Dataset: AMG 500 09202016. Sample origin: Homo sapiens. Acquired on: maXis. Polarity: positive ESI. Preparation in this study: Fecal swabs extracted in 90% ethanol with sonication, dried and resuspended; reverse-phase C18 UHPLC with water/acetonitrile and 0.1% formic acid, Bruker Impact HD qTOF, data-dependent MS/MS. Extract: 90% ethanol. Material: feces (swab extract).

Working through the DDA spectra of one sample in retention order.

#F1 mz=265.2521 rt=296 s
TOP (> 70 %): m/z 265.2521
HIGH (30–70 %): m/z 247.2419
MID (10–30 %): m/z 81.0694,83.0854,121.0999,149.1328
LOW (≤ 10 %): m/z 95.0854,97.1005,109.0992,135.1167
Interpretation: Ion formula C18H33O+; adduct and structure open. Class: Fatty Acyls. (p = 1.00).
Peak formulas, by exact mass: 265.2521 C18H33O+ (precursor); 247.2419 C18H31+; 149.1328 C11H17+; 135.1167 C10H15+; 121.0999 C9H13+; 97.1005 C7H13+; 95.0854 C7H11+; 83.0854 C6H11+; 81.0694 C6H9+

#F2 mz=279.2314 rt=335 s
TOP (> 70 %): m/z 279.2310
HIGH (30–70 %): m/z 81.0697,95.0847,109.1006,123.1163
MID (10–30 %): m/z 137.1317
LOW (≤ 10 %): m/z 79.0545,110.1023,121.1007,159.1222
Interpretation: Ion formula C18H31O2+; adduct and structure open. Class: Fatty Acyls. (p = 1.00).
Peak formulas, by exact mass: 279.2310 C18H31O2+ (precursor); 137.1317 C10H17+; 123.1163 C9H15+; 121.1007 C9H13+; 109.1006 C8H13+; 95.0847 C7H11+; 81.0697 C6H9+; 79.0545 C6H7+

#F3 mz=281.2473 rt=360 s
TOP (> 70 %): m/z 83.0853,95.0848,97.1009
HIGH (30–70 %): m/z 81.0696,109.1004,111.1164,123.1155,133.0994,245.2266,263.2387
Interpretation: Ion formula C18H33O2+; adduct and structure open. Class: Fatty Acyls. (p = 1.00).
Peak formulas, by exact mass: 123.1155 C9H15+; 111.1164 C8H15+; 109.1004 C8H13+; 97.1009 C7H13+; 95.0848 C7H11+; 83.0853 C6H11+; 81.0696 C6H9+

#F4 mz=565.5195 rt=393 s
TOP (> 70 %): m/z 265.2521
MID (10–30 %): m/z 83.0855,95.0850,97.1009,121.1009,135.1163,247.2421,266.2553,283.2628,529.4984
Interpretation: Ion formula C36H69O4+; adduct and structure open. Class: Fatty Acyls. (p = 1.00).
Peak formulas, by exact mass: 283.2628 C18H35O2+; 265.2521 C18H33O+; 135.1163 C10H15+; 121.1009 C9H13+; 97.1009 C7H13+; 95.0850 C7H11+; 83.0855 C6H11+

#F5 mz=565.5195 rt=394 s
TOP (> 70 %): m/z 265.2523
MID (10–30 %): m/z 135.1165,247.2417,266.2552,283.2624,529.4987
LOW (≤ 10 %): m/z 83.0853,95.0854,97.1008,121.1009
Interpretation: Ion formula C36H69O4+; adduct and structure open. (p = 1.00).
Peak formulas, by exact mass: 283.2624 C18H35O2+; 265.2523 C18H33O+; 247.2417 C18H31+; 135.1165 C10H15+; 121.1009 C9H13+; 97.1008 C7H13+; 95.0854 C7H11+; 83.0853 C6H11+

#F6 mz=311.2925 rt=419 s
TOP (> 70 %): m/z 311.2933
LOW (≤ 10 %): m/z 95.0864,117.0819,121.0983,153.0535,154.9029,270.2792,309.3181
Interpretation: Unassigned.

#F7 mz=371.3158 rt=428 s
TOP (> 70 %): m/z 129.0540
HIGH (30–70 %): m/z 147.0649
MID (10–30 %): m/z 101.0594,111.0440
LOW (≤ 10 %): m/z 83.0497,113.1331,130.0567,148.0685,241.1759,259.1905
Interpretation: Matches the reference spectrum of Di(2-ethylhexyl) adipate. Formula C22H42O4, ion [M+H]+, structure CCCCC(CC)COC(=O)CCCCC(=O)OCC(CC)CCCC.
Peak formulas, by exact mass: 147.0649 C6H11O4+; 129.0540 C6H9O3+; 111.0440 C6H7O2+; 101.0594 C5H9O2+

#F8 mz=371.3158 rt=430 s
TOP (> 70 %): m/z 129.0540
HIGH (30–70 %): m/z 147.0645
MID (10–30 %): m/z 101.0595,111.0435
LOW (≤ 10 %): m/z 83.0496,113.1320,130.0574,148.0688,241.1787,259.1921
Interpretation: [M+H]+ of Di(2-ethylhexyl) adipate (C22H42O4); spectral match. CCCCC(CC)COC(=O)CCCCC(=O)OCC(CC)CCCC.
Peak formulas, by exact mass: 241.1787 C14H25O3+ from *C(=O)CCCCC(=O)OCC(CC)CCCC; 147.0645 C6H11O4+; 129.0540 C6H9O3+; 111.0435 C6H7O2+; 101.0595 C5H9O2+

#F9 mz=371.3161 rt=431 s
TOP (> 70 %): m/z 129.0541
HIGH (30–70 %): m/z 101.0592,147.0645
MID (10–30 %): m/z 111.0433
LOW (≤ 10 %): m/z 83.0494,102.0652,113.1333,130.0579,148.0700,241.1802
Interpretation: Putatively Di(2-ethylhexyl) adipate (C22H42O4, [M+H]+): CCCCC(CC)COC(=O)CCCCC(=O)OCC(CC)CCCC. Belongs to Fatty Acyls.
Peak formulas, by exact mass: 147.0645 C6H11O4+; 129.0541 C6H9O3+; 111.0433 C6H7O2+; 101.0592 C5H9O2+

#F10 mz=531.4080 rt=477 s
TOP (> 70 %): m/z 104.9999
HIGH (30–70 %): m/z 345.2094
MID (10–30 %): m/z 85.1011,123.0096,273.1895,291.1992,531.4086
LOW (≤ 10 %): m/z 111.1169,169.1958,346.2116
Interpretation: [M+H]+ of C30H58O5S; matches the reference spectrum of C(CCCCCCCCCC)COC(=O)CCSCCC(=O)OCCCCCCC(O)CCCCC. Branching and double-bond position are not determined by this spectrum.
Peak formulas, by exact mass: 531.4086 C30H59O5S+ (precursor); 123.0096 C3H7O3S+; 111.1169 C8H15+; 104.9999 C3H5O2S+; 85.1011 C6H13+

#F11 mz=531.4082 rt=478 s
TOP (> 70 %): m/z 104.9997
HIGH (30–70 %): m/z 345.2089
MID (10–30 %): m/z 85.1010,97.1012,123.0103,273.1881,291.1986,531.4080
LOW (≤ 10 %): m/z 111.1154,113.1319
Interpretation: [M+H]+ of C30H58O5S; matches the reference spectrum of CCCCCCCCCCCCOC(=O)CCSCCC(=O)OCCCCCCC(O)CCCCC. Branching and double-bond position are not determined by this spectrum. (Organic acids and derivatives > Carboxylic acids and derivatives).
Peak formulas, by exact mass: 531.4080 C30H59O5S+ (precursor); 345.2089 C18H33O4S+; 291.1986 C15H31O3S+; 273.1881 C15H29O2S+; 123.0103 C3H7O3S+; 113.1319 C8H17+; 111.1154 C8H15+; 104.9997 C3H5O2S+; 97.1012 C7H13+; 85.1010 C6H13+

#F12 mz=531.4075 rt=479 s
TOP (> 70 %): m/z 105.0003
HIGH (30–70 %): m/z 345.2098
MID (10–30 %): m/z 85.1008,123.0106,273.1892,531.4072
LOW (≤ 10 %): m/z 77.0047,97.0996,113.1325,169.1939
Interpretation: [M+H]+ of C30H58O5S; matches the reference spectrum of CCCCCCCCCCCCOC(=O)CCSCCC(=O)OCCCCCCC(O)CCCCC. Chain isomers are possible.
Peak formulas, by exact mass: 531.4072 C30H59O5S+ (precursor); 169.1939 C12H25+; 123.0106 C3H7O3S+; 113.1325 C8H17+; 105.0003 C3H5O2S+; 85.1008 C6H13+; 77.0047 C2H5OS+

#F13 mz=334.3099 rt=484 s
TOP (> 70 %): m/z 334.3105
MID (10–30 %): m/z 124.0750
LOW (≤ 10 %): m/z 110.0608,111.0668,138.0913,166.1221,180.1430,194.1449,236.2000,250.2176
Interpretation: Ion formula C22H40NO+; adduct and structure open. (p = 0.99).
Peak formulas, by exact mass: 334.3105 C22H40NO+ (precursor); 236.2000 C15H26NO+; 166.1221 C10H16NO+; 138.0913 C8H12NO+; 124.0750 C7H10NO+

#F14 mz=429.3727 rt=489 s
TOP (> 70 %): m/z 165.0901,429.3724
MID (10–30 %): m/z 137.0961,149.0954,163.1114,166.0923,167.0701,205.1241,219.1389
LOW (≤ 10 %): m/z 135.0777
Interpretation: Ion formula C29H49O2+; adduct and structure open. (p = 0.98).
Peak formulas, by exact mass: 429.3724 C29H49O2+ (precursor); 165.0901 C10H13O2+; 163.1114 C11H15O+; 149.0954 C10H13O+; 137.0961 C9H13O+

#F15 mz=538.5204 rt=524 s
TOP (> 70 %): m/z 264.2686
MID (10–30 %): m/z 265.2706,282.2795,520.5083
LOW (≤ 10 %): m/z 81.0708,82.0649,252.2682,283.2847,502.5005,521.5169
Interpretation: Fragments are those of a ceramide. Mass fits Cer 18:1;O2/16:0, C34H67NO3, as [M+H]+.
Peak formulas, by exact mass: 520.5083 C34H66NO2+; 252.2682 C17H34N+

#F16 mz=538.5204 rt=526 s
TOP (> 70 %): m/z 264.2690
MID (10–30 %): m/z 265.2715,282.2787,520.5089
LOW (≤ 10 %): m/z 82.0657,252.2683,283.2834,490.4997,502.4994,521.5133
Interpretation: Level 3: Cer 18:1;O2/16:0 | C34H67NO3 | [M+H]+. Double-bond positions are not determined.
Peak formulas, by exact mass: 282.2787 C18H36NO+; 252.2683 C17H34N+

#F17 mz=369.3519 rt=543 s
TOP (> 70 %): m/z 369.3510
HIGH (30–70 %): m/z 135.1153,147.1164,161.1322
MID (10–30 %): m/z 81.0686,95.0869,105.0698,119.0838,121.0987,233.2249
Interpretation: Ion formula C27H45+; adduct and structure open. (p = 0.98).
Ranked candidates: 0.18 Cholesterol, CC(C)CCCC(C)C1CCC2C3CC=C4CC(O)CCC4(C)C3CCC12C as [M+H-H2O]+; 0.13 CC(C)CCCC(C)C1CCC2C3C=CC4=CCCCC4(C)C3CCC12C as [M+H]+; 0.09 Cholesta-3,5-diene, CC(C)CCCC(C)C1CCC2C3CC=C4C=CCCC4(C)C3CCC12C as [M+H]+; 0.04 CC(C)CCCC(C)C1CCC2(C)C1CCC1C2CC=C2CC(O)CCC21C as [M+H-H2O]+; 0.56 not listed
Peak formulas, by exact mass: 369.3510 C27H45+ (precursor); 233.2249 C17H29+; 161.1322 C12H17+; 147.1164 C11H15+; 105.0698 C8H9+; 81.0686 C6H9+

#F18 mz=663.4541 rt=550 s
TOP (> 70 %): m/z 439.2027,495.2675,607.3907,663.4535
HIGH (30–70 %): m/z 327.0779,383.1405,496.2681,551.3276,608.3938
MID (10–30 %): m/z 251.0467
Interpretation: C42H63O4P, seen as [M+H]+. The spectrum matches Tris(2,4-di-tert-butylphenyl)phosphate, CC(C)(C)c1ccc(OP(=O)(Oc2ccc(C(C)(C)C)cc2C(C)(C)C)Oc2ccc(C(C)(C)C)cc2C(C)(C)C)c(C(C)(C)C)c1 (MSI level 2). Belongs to Organic phosphoric acids and derivatives.
Peak formulas, by exact mass: 663.4535 C42H64O4P+ (precursor); 607.3907 C38H56O4P+; 551.3276 C34H48O4P+; 439.2027 C26H32O4P+; 383.1405 C22H24O4P+; 327.0779 C18H16O4P+
